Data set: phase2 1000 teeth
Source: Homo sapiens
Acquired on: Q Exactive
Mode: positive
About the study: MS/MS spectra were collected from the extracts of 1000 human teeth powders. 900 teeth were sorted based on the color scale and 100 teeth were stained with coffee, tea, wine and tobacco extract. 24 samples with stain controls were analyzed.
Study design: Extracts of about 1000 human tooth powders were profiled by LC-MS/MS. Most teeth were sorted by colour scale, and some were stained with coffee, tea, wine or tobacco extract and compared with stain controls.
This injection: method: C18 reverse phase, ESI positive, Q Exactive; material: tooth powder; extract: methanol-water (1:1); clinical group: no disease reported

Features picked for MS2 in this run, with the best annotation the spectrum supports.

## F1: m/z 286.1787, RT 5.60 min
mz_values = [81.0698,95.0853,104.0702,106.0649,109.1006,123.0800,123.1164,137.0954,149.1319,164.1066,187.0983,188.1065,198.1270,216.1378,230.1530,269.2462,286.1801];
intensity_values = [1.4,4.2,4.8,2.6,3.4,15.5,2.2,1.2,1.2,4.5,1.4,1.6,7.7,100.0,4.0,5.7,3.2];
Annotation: Best ion formula, uncertain: C18H24NO2+. (p = 0.85).
Annotated peaks: 286.1801 C18H24NO2+ (precursor) | 230.1530 C15H20NO+ loss of C3H4O | 216.1378 C14H18NO+ loss of C4H6O | 198.1270 C14H16N+ loss of C4H8O2 | 164.1066 C10H14NO+ | 123.0800 C8H11O+ | 104.0702 C4H10NO2+ | 95.0853 C7H11+

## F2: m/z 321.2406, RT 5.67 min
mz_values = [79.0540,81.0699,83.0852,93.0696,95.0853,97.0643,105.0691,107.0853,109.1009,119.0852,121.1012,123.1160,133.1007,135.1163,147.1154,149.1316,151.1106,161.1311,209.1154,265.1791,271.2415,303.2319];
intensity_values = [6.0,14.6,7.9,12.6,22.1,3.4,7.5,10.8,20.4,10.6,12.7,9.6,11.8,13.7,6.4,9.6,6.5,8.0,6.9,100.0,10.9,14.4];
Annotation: Best ion formula, uncertain: C20H33O3+. (p = 0.78).
Annotated peaks: 303.2319 C20H31O2+ loss of H2O | 265.1791 C16H25O3+ loss of C4H8 | 161.1311 C12H17+ | 151.1106 C10H15O+ | 149.1316 C11H17+ | 147.1154 C11H15+ | 135.1163 C10H15+ | 133.1007 C10H13+ | 123.1160 C9H15+ | 121.1012 C9H13+ | 119.0852 C9H11+ | 109.1009 C8H13+ | 107.0853 C8H11+ | 105.0691 C8H9+ | 95.0853 C7H11+ | 93.0696 C7H9+ | 83.0852 C6H11+ | 81.0699 C6H9+ | 79.0540 C6H7+

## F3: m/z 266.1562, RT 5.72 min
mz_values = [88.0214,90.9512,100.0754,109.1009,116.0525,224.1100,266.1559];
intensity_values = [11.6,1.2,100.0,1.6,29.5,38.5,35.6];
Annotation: Ion C15H24NOS+, likely [M+H]+ of C15H23NOS; structure open. (p = 0.74).
Annotated peaks: 266.1559 C15H24NOS+ (precursor) | 224.1100 C12H18NOS+ loss of C3H6 | 116.0525 C5H10NS+ | 100.0754 C5H10NO+ | 88.0214 C3H6NS+

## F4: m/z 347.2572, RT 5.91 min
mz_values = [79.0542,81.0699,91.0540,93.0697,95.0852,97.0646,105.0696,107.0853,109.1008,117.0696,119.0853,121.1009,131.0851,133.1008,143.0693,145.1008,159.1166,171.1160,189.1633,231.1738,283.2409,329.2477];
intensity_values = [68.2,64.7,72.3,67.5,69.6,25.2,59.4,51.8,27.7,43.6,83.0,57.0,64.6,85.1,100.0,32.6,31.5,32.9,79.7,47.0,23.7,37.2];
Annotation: The ion is C22H35O3+. (p = 1.00).
Annotated peaks: 329.2477 C22H33O2+ loss of H2O | 283.2409 C21H31+ loss of CH2O2 + H2O | 231.1738 C16H23O+ | 189.1633 C14H21+ | 171.1160 C13H15+ | 159.1166 C12H15+ | 145.1008 C11H13+ | 143.0693 C7H11O3+ | 133.1008 C10H13+ | 131.0851 C10H11+ | 121.1009 C9H13+ | 119.0853 C9H11+ | 117.0696 C9H9+ | 109.1008 C8H13+ | 107.0853 C8H11+ | 105.0696 C8H9+ | 97.0646 C6H9O+ | 95.0852 C7H11+ | 93.0697 C7H9+ | 91.0540 C7H7+ | 81.0699 C6H9+ | 79.0542 C6H7+
